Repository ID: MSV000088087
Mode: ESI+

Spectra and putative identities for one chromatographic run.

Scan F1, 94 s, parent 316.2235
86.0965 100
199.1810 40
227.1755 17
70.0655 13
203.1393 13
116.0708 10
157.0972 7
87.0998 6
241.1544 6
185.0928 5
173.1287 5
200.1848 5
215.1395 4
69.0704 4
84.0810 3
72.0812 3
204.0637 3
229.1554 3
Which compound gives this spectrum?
Ion C15H30N3O4+, likely [M+H]+ of C15H29N3O4; structure open. Confidence 0.97.
Fragment ions: 70.0655 = C4H8N+; 86.0965 = C5H12N+; 116.0708 = C5H10NO2+; 157.0972 = C7H13N2O2+; 173.1287 = C8H17N2O2+; 185.0928 = C8H13N2O3+; 199.1810 = C11H23N2O+; 203.1393 = C9H19N2O3+; 215.1395 = C10H19N2O3+; 227.1755 = C12H23N2O2+ loss of C3H7NO2; 241.1544 = C12H21N2O3+ loss of C3H9NO

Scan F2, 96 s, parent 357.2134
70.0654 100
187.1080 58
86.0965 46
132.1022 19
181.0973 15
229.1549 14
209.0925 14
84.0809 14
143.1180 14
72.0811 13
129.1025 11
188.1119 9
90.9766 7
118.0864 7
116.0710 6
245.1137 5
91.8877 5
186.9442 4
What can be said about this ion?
Ion C16H29N4O5+, likely [M+H]+ of C16H28N4O5; structure open. Confidence 0.97.
Fragment ions: 70.0654 = C4H8N+; 72.0811 = C4H10N+; 84.0809 = C5H10N+; 86.0965 = C5H12N+; 116.0710 = C5H10NO2+; 118.0864 = C5H12NO2+; 129.1025 = C6H13N2O+; 132.1022 = C6H14NO2+; 143.1180 = C7H15N2O+; 181.0973 = C9H13N2O2+; 187.1080 = C8H15N2O3+; 209.0925 = C10H13N2O3+; 229.1549 = C11H21N2O3+; 245.1137 = C10H17N2O5+

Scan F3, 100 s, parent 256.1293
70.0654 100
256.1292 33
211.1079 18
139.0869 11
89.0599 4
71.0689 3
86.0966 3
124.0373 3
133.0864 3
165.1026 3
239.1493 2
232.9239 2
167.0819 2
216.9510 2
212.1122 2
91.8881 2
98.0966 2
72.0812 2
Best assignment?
The ion is C11H18N3O4+. Confidence 0.90.
Fragment ions: 70.0654 = C4H8N+; 139.0869 = C7H11N2O+; 211.1079 = C10H15N2O3+ loss of CH3NO; 256.1292 = C11H18N3O4+ precursor

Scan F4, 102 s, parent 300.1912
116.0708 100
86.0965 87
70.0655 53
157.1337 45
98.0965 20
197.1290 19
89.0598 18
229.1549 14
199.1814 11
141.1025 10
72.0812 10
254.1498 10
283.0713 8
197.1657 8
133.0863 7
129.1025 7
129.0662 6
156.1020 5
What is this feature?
Ion C14H26N3O4+, likely [M+H]+ of C14H25N3O4; structure open. Confidence 0.92.
Fragment ions: 70.0655 = C4H8N+; 72.0812 = C4H10N+; 86.0965 = C5H12N+; 98.0965 = C6H12N+; 116.0708 = C5H10NO2+; 129.0662 = C5H9N2O2+; 129.1025 = C6H13N2O+; 141.1025 = C7H13N2O+; 156.1020 = C8H14NO2+; 157.1337 = C8H17N2O+; 197.1290 = C10H17N2O2+; 197.1657 = C11H21N2O+; 199.1814 = C11H23N2O+; 229.1549 = C11H21N2O3+ loss of C3H5NO; 254.1498 = C12H20N3O3+ loss of C2H6O
Candidates for C14H25N3O4 [M+H]+, with the chance of each: Ala-Ile-Pro, CCC(C)C(NC(=O)C(C)N)C(=O)N1CCCC1C(=O)O 0.11; Ala-Leu-Pro, CC(C)CC(NC(=O)C(C)N)C(=O)N1CCCC1C(=O)O 0.09; something else 0.80

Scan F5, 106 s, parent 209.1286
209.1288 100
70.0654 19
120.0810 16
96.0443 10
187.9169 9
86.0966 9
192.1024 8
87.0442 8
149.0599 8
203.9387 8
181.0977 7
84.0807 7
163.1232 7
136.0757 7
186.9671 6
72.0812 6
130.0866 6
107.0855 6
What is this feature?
The ion is C11H17N2O2+. Confidence 0.96.
Fragment ions: 70.0654 = C4H8N+; 72.0812 = C4H10N+; 84.0807 = C5H10N+; 86.0966 = C5H12N+; 87.0442 = C4H7O2+; 96.0443 = C5H6NO+; 107.0855 = C8H11+; 120.0810 = C8H10N+ loss of C3H7NO2; 130.0866 = C6H12NO2+ loss of C5H5N; 136.0757 = C8H10NO+ loss of C3H7NO; 149.0599 = C9H9O2+ loss of C2H8N2; 163.1232 = C10H15N2+ loss of CH2O2; 181.0977 = C9H13N2O2+ loss of C2H4; 192.1024 = C11H14NO2+ loss of NH3; 209.1288 = C11H17N2O2+ precursor

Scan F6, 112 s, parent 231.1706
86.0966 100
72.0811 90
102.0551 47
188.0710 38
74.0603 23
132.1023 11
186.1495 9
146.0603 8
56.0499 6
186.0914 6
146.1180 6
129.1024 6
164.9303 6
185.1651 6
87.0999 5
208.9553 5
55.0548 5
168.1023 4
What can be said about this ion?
Ion C11H23N2O3+, likely [M+H]+ of C11H22N2O3; structure open. Confidence 0.99.
Fragment ions: 55.0548 = C4H7+; 56.0499 = C3H6N+; 72.0811 = C4H10N+; 74.0603 = C3H8NO+; 86.0966 = C5H12N+; 102.0551 = C4H8NO2+; 129.1024 = C6H13N2O+; 132.1023 = C6H14NO2+ loss of C5H9NO; 146.1180 = C7H16NO2+ loss of C4H7NO; 168.1023 = C9H14NO2+ loss of C2H9NO; 185.1651 = C10H21N2O+ loss of CH2O2; 186.1495 = C10H20NO2+ loss of CH3NO
Candidates for C11H22N2O3 [M+H]+, with the chance of each: ValylIsoleucine, CCC(C)C(NC(=O)C(N)C(C)C)C(=O)O 0.06; Valylleucine, CC(C)CC(NC(=O)C(N)C(C)C)C(=O)O 0.05; Leucylvaline, CC(C)CC(N)C(=O)NC(C(=O)O)C(C)C 0.05; something else 0.84

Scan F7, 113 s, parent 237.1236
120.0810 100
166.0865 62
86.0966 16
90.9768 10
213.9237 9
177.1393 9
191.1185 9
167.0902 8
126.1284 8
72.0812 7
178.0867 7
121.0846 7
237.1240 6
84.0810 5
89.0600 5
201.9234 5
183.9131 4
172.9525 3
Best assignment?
The ion is C12H17N2O3+. Class: Carboxylic acids and derivatives. Confidence 1.00.
Fragment ions: 72.0812 = C4H10N+; 84.0810 = C5H10N+; 86.0966 = C5H12N+; 120.0810 = C8H10N+; 166.0865 = C9H12NO2+ loss of C3H5NO; 178.0867 = C10H12NO2+ loss of C2H5NO; 191.1185 = C11H15N2O+ loss of CH2O2; 237.1240 = C12H17N2O3+ precursor

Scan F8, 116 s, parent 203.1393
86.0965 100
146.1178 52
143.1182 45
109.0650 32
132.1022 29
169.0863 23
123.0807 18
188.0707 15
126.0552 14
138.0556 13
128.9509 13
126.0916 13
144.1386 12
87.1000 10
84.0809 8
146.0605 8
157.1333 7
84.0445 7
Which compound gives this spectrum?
Ion C9H19N2O3+, likely [M+H]+ of C9H18N2O3; structure open. Confidence 0.91.
Fragment ions: 84.0445 = C4H6NO+; 84.0809 = C5H10N+; 86.0965 = C5H12N+; 109.0650 = C7H9O+ loss of C2H10N2O2; 123.0807 = C8H11O+ loss of CH8N2O2; 126.0552 = C6H8NO2+ loss of C3H11NO; 126.0916 = C7H12NO+ loss of C2H7NO2; 132.1022 = C6H14NO2+ loss of C3H5NO; 143.1182 = C7H15N2O+ loss of C2H4O2; 144.1386 = C8H18NO+ loss of CHNO2; 146.1178 = C7H16NO2+ loss of C2H3NO; 157.1333 = C8H17N2O+ loss of CH2O2
Candidates for C9H18N2O3 [M+H]+, with the chance of each: methyl (2S)-2-[(2-aminoacetyl)amino]-4-methylpentanoate, COC(=O)C(CC(C)C)NC(=O)CN 0.13; methyl (2S,3S)-2-[(2-aminoacetyl)amino]-3-methylpentanoate, CCC(C)C(NC(=O)CN)C(=O)OC 0.06; something else 0.81

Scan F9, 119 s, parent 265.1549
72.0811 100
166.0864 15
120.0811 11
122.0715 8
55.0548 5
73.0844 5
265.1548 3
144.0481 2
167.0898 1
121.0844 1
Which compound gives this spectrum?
Valylphenylalanine, C14H20N2O3, [M+H]+, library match (level 2). SMILES CC(C)C(N)C(=O)NC(Cc1ccccc1)C(=O)O Stereochemistry is not determined.
Fragment ions: 55.0548 = C4H7+; 72.0811 = C4H10N+ valine immonium; 120.0811 = C8H10N+ phenylalanine immonium; 166.0864 = C9H12NO2+ loss of C5H9NO; 265.1548 = C14H21N2O3+ precursor

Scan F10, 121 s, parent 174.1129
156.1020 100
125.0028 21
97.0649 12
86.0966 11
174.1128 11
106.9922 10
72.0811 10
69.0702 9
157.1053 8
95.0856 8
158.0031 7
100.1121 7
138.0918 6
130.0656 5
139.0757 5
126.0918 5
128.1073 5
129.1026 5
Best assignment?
Ion C8H16NO3+, likely [M+H]+ of C8H15NO3; structure open. Confidence 0.93.
Fragment ions: 69.0702 = C5H9+; 72.0811 = C4H10N+; 86.0966 = C5H12N+ loss of C3H4O3; 95.0856 = C7H11+ loss of CH5NO3; 97.0649 = C6H9O+ loss of C2H7NO2; 100.1121 = C6H14N+ loss of C2H2O3; 126.0918 = C7H12NO+ loss of CH4O2; 128.1073 = C7H14NO+ loss of CH2O2; 138.0918 = C8H12NO+ loss of 2 H2O; 139.0757 = C8H11O2+ loss of H2O + NH3; 156.1020 = C8H14NO2+ loss of H2O; 174.1128 = C8H16NO3+ precursor
Candidates for C8H15NO3 [M+H]+, with the chance of each: N-acetyl-l-leucine, CC(=O)NC(CC(C)C)C(=O)O 0.08; acetyl (2S,3S)-2-amino-3-methylpentanoate, CCC(C)C(N)C(=O)OC(C)=O 0.04; N-Acetyl-allo-isoleucine, CCC(C)C(NC(C)=O)C(=O)O 0.04; N-acetyl-d-norleucine, CCCCC(NC(C)=O)C(=O)O 0.03; something else 0.81

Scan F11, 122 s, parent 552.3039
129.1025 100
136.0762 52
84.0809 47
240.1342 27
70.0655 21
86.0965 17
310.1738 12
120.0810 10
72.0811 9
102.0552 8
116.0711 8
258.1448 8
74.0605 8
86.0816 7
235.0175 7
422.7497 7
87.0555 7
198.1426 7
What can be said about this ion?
Ion C26H42N5O8+, likely [M+H]+ of C26H41N5O8; structure open. Class: Polypeptides. Confidence 0.93.
Fragment ions: 70.0655 = C4H8N+; 72.0811 = C4H10N+; 74.0605 = C3H8NO+; 84.0809 = C5H10N+; 86.0965 = C5H12N+; 87.0555 = C3H7N2O+; 102.0552 = C4H8NO2+; 116.0711 = C5H10NO2+; 120.0810 = C8H10N+; 129.1025 = C6H13N2O+; 136.0762 = C8H10NO+; 240.1342 = C11H18N3O3+; 258.1448 = C11H20N3O4+
Candidates for C26H41N5O8 [M+H]+, with the chance of each: CCC(C)C(NC(=O)C(Cc1ccc(O)cc1)NC(=O)C(CCCCN)NC(=O)C(N)CCC(=O)O)C(=O)O (in silico) 0.06; CC(C)CC(NC(=O)C(Cc1ccc(O)cc1)NC(=O)C(CCCCN)NC(=O)C(N)CCC(=O)O)C(=O)O (in silico) 0.05; something else 0.89

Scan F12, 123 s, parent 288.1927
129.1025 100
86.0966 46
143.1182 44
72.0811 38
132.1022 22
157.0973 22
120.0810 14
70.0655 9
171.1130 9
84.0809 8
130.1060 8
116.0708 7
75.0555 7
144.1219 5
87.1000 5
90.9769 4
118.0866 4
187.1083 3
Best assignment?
Ion C13H26N3O4+, likely [M+H]+ of C13H25N3O4; structure open. Confidence 0.95.
Fragment ions: 70.0655 = C4H8N+; 72.0811 = C4H10N+; 75.0555 = C2H7N2O+; 84.0809 = C5H10N+; 86.0966 = C5H12N+; 116.0708 = C5H10NO2+; 120.0810 = C8H10N+; 129.1025 = C6H13N2O+; 132.1022 = C6H14NO2+; 143.1182 = C7H15N2O+; 157.0973 = C7H13N2O2+; 171.1130 = C8H15N2O2+
Candidates for C13H25N3O4 [M+H]+, with the chance of each: Gly-Val-Leu, CC(C)CC(NC(=O)C(NC(=O)CN)C(C)C)C(=O)O 0.32; Gly-Val-Ile, CCC(C)C(NC(=O)C(NC(=O)CN)C(C)C)C(=O)O 0.07; something else 0.61

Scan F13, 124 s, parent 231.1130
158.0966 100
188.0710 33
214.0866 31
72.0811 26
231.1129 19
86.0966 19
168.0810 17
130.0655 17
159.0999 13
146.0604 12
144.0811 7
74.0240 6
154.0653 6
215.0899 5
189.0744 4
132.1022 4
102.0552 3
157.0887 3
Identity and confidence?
Level 2: Tetrahydroharman-3-carboxylic acid | C13H14N2O2 | [M+H]+ | c1cccc2c3c([nH]c12)C(C)NC(C(=O)O)C3.
Fragment ions: 74.0240 = C2H4NO2+; 102.0552 = C4H8NO2+; 130.0655 = C9H8N+ indolylmethyl (quinolinium); 144.0811 = C10H10N+ loss of C3H5NO2; 146.0604 = C9H8NO+ loss of C4H7NO; 154.0653 = C11H8N+ loss of C2H7NO2; 158.0966 = C11H12N+ loss of C2H3NO2; 168.0810 = C12H10N+ loss of CH5NO2; 188.0710 = C11H10NO2+ loss of C2H5N; 214.0866 = C13H12NO2+ loss of NH3; 231.1129 = C13H15N2O2+ precursor

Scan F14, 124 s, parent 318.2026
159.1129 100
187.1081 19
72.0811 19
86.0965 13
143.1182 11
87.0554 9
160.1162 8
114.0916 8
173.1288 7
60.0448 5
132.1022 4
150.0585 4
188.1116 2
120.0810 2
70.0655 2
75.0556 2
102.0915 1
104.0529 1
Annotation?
Ion C14H28N3O5+, likely [M+H]+ of C14H27N3O5; structure open. Confidence 0.98.
Fragment ions: 60.0448 = C2H6NO+; 72.0811 = C4H10N+; 86.0965 = C5H12N+; 87.0554 = C3H7N2O+; 114.0916 = C6H12NO+; 132.1022 = C6H14NO2+; 143.1182 = C7H15N2O+; 159.1129 = C7H15N2O2+; 173.1288 = C8H17N2O2+; 187.1081 = C8H15N2O3+
Candidates for C14H27N3O5 [M+H]+, with the chance of each: Ser-Val-Leu, CC(C)CC(NC(=O)C(NC(=O)C(N)CO)C(C)C)C(=O)O 0.15; Ser-Val-Ile, CCC(C)C(NC(=O)C(NC(=O)C(N)CO)C(C)C)C(=O)O 0.12; something else 0.73

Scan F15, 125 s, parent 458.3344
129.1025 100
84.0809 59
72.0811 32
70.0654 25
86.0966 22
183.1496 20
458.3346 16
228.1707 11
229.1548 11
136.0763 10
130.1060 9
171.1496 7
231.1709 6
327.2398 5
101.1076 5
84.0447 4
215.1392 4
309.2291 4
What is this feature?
Ion C22H44N5O5+, likely [M+H]+ of C22H43N5O5; structure open. Confidence 0.97.
Fragment ions: 70.0654 = C4H8N+; 72.0811 = C4H10N+; 84.0447 = C4H6NO+; 84.0809 = C5H10N+; 86.0966 = C5H12N+; 101.1076 = C5H13N2+; 129.1025 = C6H13N2O+; 136.0763 = C8H10NO+; 171.1496 = C9H19N2O+; 183.1496 = C10H19N2O+; 215.1392 = C10H19N2O3+; 228.1707 = C11H22N3O2+; 229.1548 = C11H21N2O3+; 231.1709 = C11H23N2O3+; 327.2398 = C16H31N4O3+; 458.3346 = C22H44N5O5+ precursor
Candidates for C22H43N5O5 [M+H]+, with the chance of each: CC(C)CC(NC(=O)C(NC(=O)C(NC(=O)C(N)CCCCN)C(C)C)C(C)C)C(=O)O (in silico) 0.06; CCC(C)C(NC(=O)C(NC(=O)C(NC(=O)C(N)CCCCN)C(C)C)C(C)C)C(=O)O (in silico) 0.05; something else 0.89

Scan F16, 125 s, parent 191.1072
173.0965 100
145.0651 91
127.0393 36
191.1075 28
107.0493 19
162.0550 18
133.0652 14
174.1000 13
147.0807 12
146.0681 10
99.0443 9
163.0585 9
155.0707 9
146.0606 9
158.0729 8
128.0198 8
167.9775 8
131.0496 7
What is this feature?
The ion is C12H15O2+. May be an in-source fragment. Confidence 0.99.
Fragment ions: 99.0443 = C5H7O2+ loss of C7H8; 107.0493 = C7H7O+ loss of C5H8O; 131.0496 = C9H7O+ loss of C3H8O; 133.0652 = C9H9O+ loss of C3H6O; 145.0651 = C10H9O+ loss of C2H6O; 147.0807 = C10H11O+ loss of C2H4O; 173.0965 = C12H13O+ loss of H2O; 191.1075 = C12H15O2+ precursor

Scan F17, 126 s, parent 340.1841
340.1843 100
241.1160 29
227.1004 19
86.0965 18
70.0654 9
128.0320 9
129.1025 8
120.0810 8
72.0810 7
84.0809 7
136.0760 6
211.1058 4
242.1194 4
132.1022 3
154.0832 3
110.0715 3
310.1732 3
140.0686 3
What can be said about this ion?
Ion C14H27N3NaO5+, likely [M+Na]+ of C14H27N3O5; structure open. Confidence 0.98.
Fragment ions: 70.0654 = C4H8N+; 72.0810 = C4H10N+; 84.0809 = C5H10N+; 86.0965 = C5H12N+; 110.0715 = C5H8N3+; 120.0810 = C8H10N+; 128.0320 = C3H7NNaO3+; 129.1025 = C6H13N2O+; 132.1022 = C6H14NO2+; 136.0760 = C8H10NO+; 140.0686 = C5H11NNaO2+; 211.1058 = C8H16N2NaO3+; 227.1004 = C8H16N2NaO4+; 241.1160 = C9H18N2NaO4+ loss of C5H9NO; 310.1732 = C13H25N3NaO4+ loss of CH2O; 340.1843 = C14H27N3NaO5+ precursor

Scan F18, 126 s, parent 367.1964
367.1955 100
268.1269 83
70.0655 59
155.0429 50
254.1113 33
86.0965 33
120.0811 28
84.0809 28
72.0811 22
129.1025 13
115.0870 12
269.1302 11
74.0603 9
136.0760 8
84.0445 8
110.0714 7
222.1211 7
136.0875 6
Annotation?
Ion C15H28N4NaO5+, likely [M+Na]+ of C15H28N4O5; structure open. Confidence 0.94.
Fragment ions: 70.0655 = C4H8N+; 72.0811 = C4H10N+; 74.0603 = C3H8NO+; 84.0445 = C4H6NO+; 84.0809 = C5H10N+; 86.0965 = C5H12N+; 110.0714 = C5H8N3+; 115.0870 = C5H11N2O+; 120.0811 = C8H10N+; 129.1025 = C6H13N2O+; 136.0760 = C8H10NO+; 136.0875 = C7H10N3+; 155.0429 = C4H8N2NaO3+; 222.1211 = C9H17N3NaO2+; 254.1113 = C9H17N3NaO4+; 268.1269 = C10H19N3NaO4+ loss of C5H9NO; 367.1955 = C15H28N4NaO5+ precursor

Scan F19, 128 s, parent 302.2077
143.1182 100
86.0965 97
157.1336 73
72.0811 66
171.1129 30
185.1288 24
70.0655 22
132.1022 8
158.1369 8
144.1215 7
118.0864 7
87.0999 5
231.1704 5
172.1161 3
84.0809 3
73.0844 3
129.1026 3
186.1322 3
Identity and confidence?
Ion C14H28N3O4+, likely [M+H]+ of C14H27N3O4; structure open. Confidence 0.98.
Fragment ions: 70.0655 = C4H8N+; 72.0811 = C4H10N+; 86.0965 = C5H12N+; 118.0864 = C5H12NO2+; 132.1022 = C6H14NO2+; 143.1182 = C7H15N2O+; 157.1336 = C8H17N2O+; 171.1129 = C8H15N2O2+; 185.1288 = C9H17N2O2+; 231.1704 = C11H23N2O3+ loss of C3H5NO
Candidates for C14H27N3O4 [M+H]+, with the chance of each: Ala-Val-Ile, CCC(C)C(NC(=O)C(NC(=O)C(C)N)C(C)C)C(=O)O 0.18; Ala-Val-Leu, CC(C)CC(NC(=O)C(NC(=O)C(C)N)C(C)C)C(=O)O 0.12; something else 0.70

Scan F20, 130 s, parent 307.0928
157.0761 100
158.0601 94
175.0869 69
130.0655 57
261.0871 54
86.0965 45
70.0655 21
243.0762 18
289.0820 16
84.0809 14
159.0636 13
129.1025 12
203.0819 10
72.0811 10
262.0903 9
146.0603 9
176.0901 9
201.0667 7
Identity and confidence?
Ion C14H15N2O6+, likely [M+H]+ of C14H14N2O6; structure open. Confidence 0.76.
Fragment ions: 70.0655 = C4H8N+; 72.0811 = C4H10N+; 84.0809 = C5H10N+; 130.0655 = C9H8N+; 146.0603 = C9H8NO+; 157.0761 = C10H9N2+; 158.0601 = C10H8NO+; 175.0869 = C10H11N2O+; 201.0667 = C11H9N2O2+; 203.0819 = C11H11N2O2+; 243.0762 = C13H11N2O3+ loss of CH2O2 + H2O; 261.0871 = C13H13N2O4+ loss of CH2O2; 289.0820 = C14H13N2O5+ loss of H2O

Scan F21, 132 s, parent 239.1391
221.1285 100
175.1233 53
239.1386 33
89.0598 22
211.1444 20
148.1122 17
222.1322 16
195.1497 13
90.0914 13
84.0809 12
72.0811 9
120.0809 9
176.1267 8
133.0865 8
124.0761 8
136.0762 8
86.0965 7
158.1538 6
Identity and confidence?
Ion C12H19N2O3+, likely [M+H]+ of C12H18N2O3; structure open. Confidence 0.83.
Fragment ions: 72.0811 = C4H10N+; 84.0809 = C5H10N+; 86.0965 = C5H12N+; 90.0914 = C4H12NO+; 120.0809 = C8H10N+; 124.0761 = C7H10NO+; 136.0762 = C8H10NO+; 148.1122 = C10H14N+ loss of C2H5NO3; 175.1233 = C11H15N2+ loss of CH2O2 + H2O; 195.1497 = C11H19N2O+ loss of CO2; 211.1444 = C11H19N2O2+ loss of CO; 221.1285 = C12H17N2O2+ loss of H2O; 239.1386 = C12H19N2O3+ precursor

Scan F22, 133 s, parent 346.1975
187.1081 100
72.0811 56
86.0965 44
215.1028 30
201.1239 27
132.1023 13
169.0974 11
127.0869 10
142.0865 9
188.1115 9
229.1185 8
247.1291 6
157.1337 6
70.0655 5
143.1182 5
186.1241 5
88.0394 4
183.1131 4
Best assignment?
Ion C15H28N3O6+, likely [M+H]+ of C15H27N3O6; structure open. Confidence 0.98.
Fragment ions: 70.0655 = C4H8N+; 72.0811 = C4H10N+; 86.0965 = C5H12N+; 88.0394 = C3H6NO2+; 127.0869 = C6H11N2O+; 132.1023 = C6H14NO2+; 142.0865 = C7H12NO2+; 143.1182 = C7H15N2O+; 157.1337 = C8H17N2O+; 169.0974 = C8H13N2O2+; 183.1131 = C9H15N2O2+; 186.1241 = C8H16N3O2+; 187.1081 = C8H15N2O3+; 201.1239 = C9H17N2O3+; 215.1028 = C9H15N2O4+; 229.1185 = C10H17N2O4+; 247.1291 = C10H19N2O5+ loss of C5H9NO
Candidates for C15H27N3O6 [M+H]+, with the chance of each: Val-Asp-Ile, CCC(C)C(NC(=O)C(CC(=O)O)NC(=O)C(N)C(C)C)C(=O)O 0.09; Val-Asp-Leu, CC(C)CC(NC(=O)C(CC(=O)O)NC(=O)C(N)C(C)C)C(=O)O 0.07; something else 0.84

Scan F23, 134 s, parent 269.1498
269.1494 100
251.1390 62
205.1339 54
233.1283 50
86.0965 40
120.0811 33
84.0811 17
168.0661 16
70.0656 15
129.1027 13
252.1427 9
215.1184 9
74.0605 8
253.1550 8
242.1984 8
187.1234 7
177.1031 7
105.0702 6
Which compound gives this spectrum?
Ion C13H21N2O4+, likely [M+H]+ of C13H20N2O4; structure open. Confidence 0.72.
Fragment ions: 70.0656 = C4H8N+; 74.0605 = C3H8NO+; 84.0811 = C5H10N+; 86.0965 = C5H12N+; 105.0702 = C8H9+; 120.0811 = C8H10N+; 129.1027 = C6H13N2O+; 168.0661 = C8H10NO3+; 177.1031 = C10H13N2O+ loss of C3H8O3; 187.1234 = C12H15N2+ loss of CH6O4; 205.1339 = C12H17N2O+ loss of CH2O2 + H2O; 215.1184 = C13H15N2O+ loss of 3 H2O; 233.1283 = C13H17N2O2+ loss of 2 H2O; 251.1390 = C13H19N2O3+ loss of H2O; 269.1494 = C13H21N2O4+ precursor

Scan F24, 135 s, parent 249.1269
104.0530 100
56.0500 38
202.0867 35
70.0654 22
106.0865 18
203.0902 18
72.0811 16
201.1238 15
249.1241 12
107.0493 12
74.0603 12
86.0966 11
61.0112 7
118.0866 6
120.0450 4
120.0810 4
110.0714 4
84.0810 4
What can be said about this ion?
Ion C10H21N2O3S+, likely [M+H]+ of C10H20N2O3S; structure open. Class: Carboxylic acids and derivatives. Confidence 0.97.
Fragment ions: 56.0500 = C3H6N+; 61.0112 = C2H5S+; 70.0654 = C4H8N+; 72.0811 = C4H10N+; 74.0603 = C3H8NO+; 84.0810 = C5H10N+; 86.0966 = C5H12N+; 104.0530 = C4H10NS+; 106.0865 = C4H12NO2+; 107.0493 = C7H7O+; 118.0866 = C5H12NO2+; 120.0450 = C7H6NO+; 120.0810 = C8H10N+; 201.1238 = C9H17N2O3+ loss of CH4S
Candidates for C10H20N2O3S [M+H]+, with the chance of each: met-val, CSCCC(N)C(=O)NC(C(=O)O)C(C)C 0.30; something else 0.70

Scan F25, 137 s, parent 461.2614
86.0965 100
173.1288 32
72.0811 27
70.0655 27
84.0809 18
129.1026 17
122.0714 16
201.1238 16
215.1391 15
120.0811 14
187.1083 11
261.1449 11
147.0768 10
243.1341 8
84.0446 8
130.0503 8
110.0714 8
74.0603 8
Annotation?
Ion C20H37N4O8+, likely [M+H]+ of C20H36N4O8; structure open. Confidence 0.92.
Fragment ions: 70.0655 = C4H8N+; 72.0811 = C4H10N+; 74.0603 = C3H8NO+; 84.0446 = C4H6NO+; 84.0809 = C5H10N+; 86.0965 = C5H12N+; 110.0714 = C5H8N3+; 120.0811 = C8H10N+; 122.0714 = C6H8N3+; 129.1026 = C6H13N2O+; 130.0503 = C5H8NO3+; 147.0768 = C5H11N2O3+; 173.1288 = C8H17N2O2+; 187.1083 = C8H15N2O3+; 201.1238 = C9H17N2O3+; 215.1391 = C10H19N2O3+; 243.1341 = C11H19N2O4+; 261.1449 = C11H21N2O5+

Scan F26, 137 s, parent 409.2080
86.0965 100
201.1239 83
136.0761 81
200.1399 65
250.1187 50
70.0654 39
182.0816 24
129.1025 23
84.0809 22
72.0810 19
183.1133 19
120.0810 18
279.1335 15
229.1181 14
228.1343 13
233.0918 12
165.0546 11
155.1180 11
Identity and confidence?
Ion C19H29N4O6+, likely [M+H]+ of C19H28N4O6; structure open. Class: Polypeptides. Confidence 0.97.
Fragment ions: 70.0654 = C4H8N+; 72.0810 = C4H10N+; 84.0809 = C5H10N+; 86.0965 = C5H12N+; 120.0810 = C8H10N+; 129.1025 = C6H13N2O+; 136.0761 = C8H10NO+; 155.1180 = C8H15N2O+; 165.0546 = C9H9O3+; 182.0816 = C9H12NO3+; 183.1133 = C9H15N2O2+; 200.1399 = C9H18N3O2+; 201.1239 = C9H17N2O3+; 228.1343 = C10H18N3O3+; 229.1181 = C10H17N2O4+; 233.0918 = C12H13N2O3+; 250.1187 = C12H16N3O3+; 279.1335 = C14H19N2O4+

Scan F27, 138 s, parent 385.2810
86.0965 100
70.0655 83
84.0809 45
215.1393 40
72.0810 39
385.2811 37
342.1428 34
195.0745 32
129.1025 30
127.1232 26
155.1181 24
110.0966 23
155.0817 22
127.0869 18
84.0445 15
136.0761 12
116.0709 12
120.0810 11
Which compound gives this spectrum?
Best ion formula, uncertain: C19H37N4O4+. Confidence 0.53.
Fragment ions: 70.0655 = C4H8N+; 72.0810 = C4H10N+; 84.0445 = C4H6NO+; 84.0809 = C5H10N+; 86.0965 = C5H12N+; 110.0966 = C7H12N+; 116.0709 = C5H10NO2+; 120.0810 = C8H10N+; 127.0869 = C6H11N2O+; 127.1232 = C7H15N2+; 129.1025 = C6H13N2O+; 136.0761 = C8H10NO+; 155.0817 = C7H11N2O2+; 155.1181 = C8H15N2O+; 215.1393 = C10H19N2O3+; 385.2811 = C19H37N4O4+ precursor

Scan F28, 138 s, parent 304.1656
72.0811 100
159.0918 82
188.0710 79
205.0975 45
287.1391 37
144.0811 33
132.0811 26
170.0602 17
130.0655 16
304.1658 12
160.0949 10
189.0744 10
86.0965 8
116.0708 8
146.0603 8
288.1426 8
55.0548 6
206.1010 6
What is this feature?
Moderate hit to Val-trp, CC(C)C(N)C(=O)NC(Cc1c[nH]c2ccccc12)C(=O)O; C16H21N3O3 as [M+H]+. The formula is firmer than the structure.
Fragment ions: 55.0548 = C4H7+; 72.0811 = C4H10N+; 86.0965 = C5H12N+; 116.0708 = C5H10NO2+; 130.0655 = C9H8N+; 132.0811 = C9H10N+; 144.0811 = C10H10N+; 146.0603 = C9H8NO+; 159.0918 = C10H11N2+; 170.0602 = C11H8NO+; 188.0710 = C11H10NO2+; 205.0975 = C11H13N2O2+ loss of C5H9NO; 287.1391 = C16H19N2O3+ loss of NH3; 304.1658 = C16H22N3O3+ precursor

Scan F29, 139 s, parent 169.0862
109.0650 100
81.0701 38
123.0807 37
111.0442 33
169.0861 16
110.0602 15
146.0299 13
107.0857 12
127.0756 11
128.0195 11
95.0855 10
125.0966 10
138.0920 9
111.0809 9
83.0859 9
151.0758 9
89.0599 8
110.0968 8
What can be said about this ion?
Unknown.
